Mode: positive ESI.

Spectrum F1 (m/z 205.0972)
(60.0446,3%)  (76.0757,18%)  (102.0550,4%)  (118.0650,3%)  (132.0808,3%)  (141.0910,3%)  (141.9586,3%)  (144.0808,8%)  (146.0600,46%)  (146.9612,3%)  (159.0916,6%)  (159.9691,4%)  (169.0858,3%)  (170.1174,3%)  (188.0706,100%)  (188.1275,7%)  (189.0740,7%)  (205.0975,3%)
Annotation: [M+H]+ of C11H12N2O2. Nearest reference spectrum Tryptophan, NC(Cc1c[nH]c2ccccc12)C(=O)O; the fit is partial, so an isomer is as likely. Alternative with the same formula: O=C(O)CNCc1c[nH]c2ccccc12. Observed at 0.5 min.
Peaks: 118.0650 C8H8N+ (C3H5NO2 lost); 132.0808 C9H10N+ (C2H3NO2 lost); 144.0808 C10H10N+ (CH3NO2 lost); 146.0600 C9H8NO+ (C2H5NO lost); 159.0916 C10H11N2+ (CH2O2 lost); 188.0706 C11H10NO2+ (NH3 lost); 205.0975 C11H13N2O2+ precursor

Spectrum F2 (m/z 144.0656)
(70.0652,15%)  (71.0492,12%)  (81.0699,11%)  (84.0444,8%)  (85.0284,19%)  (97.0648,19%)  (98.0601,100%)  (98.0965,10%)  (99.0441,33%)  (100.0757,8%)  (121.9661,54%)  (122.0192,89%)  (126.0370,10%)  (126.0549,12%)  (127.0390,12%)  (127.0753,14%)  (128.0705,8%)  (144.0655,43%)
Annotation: The ion is C6H10NO3+. (p = 0.99). Observed at 0.5 min.
Peaks: 70.0652 C4H8N+ (C2H2O3 lost); 71.0492 C4H7O+ (C2H3NO2 lost); 84.0444 C4H6NO+ (C2H4O2 lost); 85.0284 C4H5O2+ (C2H5NO lost); 98.0601 C5H8NO+ (CH2O2 lost); 99.0441 C5H7O2+ (CH3NO lost); 100.0757 C5H10NO+ (CO2 lost); 126.0549 C6H8NO2+ (H2O lost); 127.0390 C6H7O3+ (NH3 lost); 144.0655 C6H10NO3+ precursor

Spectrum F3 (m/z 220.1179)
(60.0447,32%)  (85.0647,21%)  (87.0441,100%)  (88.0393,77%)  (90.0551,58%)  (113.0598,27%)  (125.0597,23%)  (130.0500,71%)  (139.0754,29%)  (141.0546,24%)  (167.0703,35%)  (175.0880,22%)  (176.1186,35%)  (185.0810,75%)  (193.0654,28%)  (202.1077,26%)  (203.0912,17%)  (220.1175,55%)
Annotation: C9H18NO5+; most likely C9H17NO5 as [M+H]+. No structure assigned. (p = 0.82). Observed at 0.4 min.
Peaks: 60.0447 C2H6NO+ (C7H12O4 lost); 85.0647 C5H9O+ (C4H9NO4 lost); 87.0441 C4H7O2+ (C5H11NO3 lost); 88.0393 C3H6NO2+ (C6H12O3 lost); 90.0551 C3H8NO2+ (C6H10O3 lost); 113.0598 C6H9O2+ (C3H9NO3 lost); 125.0597 C7H9O2+ (C2H9NO3 lost); 130.0500 C5H8NO3+ (C4H10O2 lost); 139.0754 C8H11O2+ (CH7NO3 lost); 141.0546 C7H9O3+ (C2H9NO2 lost); 167.0703 C9H11O3+ (2 H2O + NH3 lost); 185.0810 C9H13O4+ (H2O + NH3 lost); 202.1077 C9H16NO4+ (H2O lost); 203.0912 C9H15O5+ (NH3 lost); 220.1175 C9H18NO5+ precursor

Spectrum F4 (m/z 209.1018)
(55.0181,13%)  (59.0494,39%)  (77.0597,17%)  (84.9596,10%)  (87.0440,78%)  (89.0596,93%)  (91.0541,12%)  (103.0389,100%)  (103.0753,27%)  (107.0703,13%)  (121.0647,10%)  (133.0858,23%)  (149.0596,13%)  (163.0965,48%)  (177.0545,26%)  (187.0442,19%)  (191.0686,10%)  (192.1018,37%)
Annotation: The ion is C8H17O6+. (p = 0.99). Observed at 0.5 min.
Peaks: 55.0181 C3H3O+ (C5H14O5 lost); 59.0494 C3H7O+ (C5H10O5 lost); 77.0597 C3H9O2+ (C5H8O4 lost); 87.0440 C4H7O2+ (C4H10O4 lost); 89.0596 C4H9O2+ (C4H8O4 lost); 91.0541 C7H7+ (CH10O6 lost); 103.0389 C4H7O3+ (C4H10O3 lost); 103.0753 C5H11O2+ (C3H6O4 lost); 107.0703 C4H11O3+ (C4H6O3 lost); 133.0858 C6H13O3+ (C2H4O3 lost); 163.0965 C7H15O4+ (CH2O2 lost)

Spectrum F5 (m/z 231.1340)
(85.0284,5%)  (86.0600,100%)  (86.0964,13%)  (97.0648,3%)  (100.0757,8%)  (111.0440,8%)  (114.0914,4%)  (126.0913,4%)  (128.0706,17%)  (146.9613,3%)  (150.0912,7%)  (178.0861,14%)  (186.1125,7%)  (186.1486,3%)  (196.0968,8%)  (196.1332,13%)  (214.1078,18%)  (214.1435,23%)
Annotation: C10H19N2O4+; most likely C10H18N2O4 as [M+H]+. No structure assigned. Likely class: Carboxylic acids and derivatives. (p = 0.96). Observed at 0.5 min.
Peaks: 85.0284 C4H5O2+ (C6H14N2O2 lost); 86.0600 C4H8NO+ (C6H11NO3 lost); 86.0964 C5H12N+ (C5H7NO4 lost); 100.0757 C5H10NO+ (C5H9NO3 lost); 111.0440 C6H7O2+ (C4H12N2O2 lost); 128.0706 C6H10NO2+ (C4H9NO2 lost); 150.0912 C9H12NO+ (CH7NO3 lost); 178.0861 C10H12NO2+ (2 H2O + NH3 lost); 186.1125 C9H16NO3+ (CH3NO lost); 196.0968 C10H14NO3+ (H2O + NH3 lost); 214.1078 C10H16NO4+ (NH3 lost)

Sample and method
Source given for the study: built environment
Mass spectrometer: Q Exactive
Preparation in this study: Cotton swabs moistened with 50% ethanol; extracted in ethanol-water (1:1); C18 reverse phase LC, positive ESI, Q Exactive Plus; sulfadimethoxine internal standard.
Material: cloth surface swab
Method: C18 positive ESI Q Exactive Plus
Surface location: floor_lab
Setting: research building
Extract: 50% ethanol
Study: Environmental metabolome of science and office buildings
Keywords: built environment
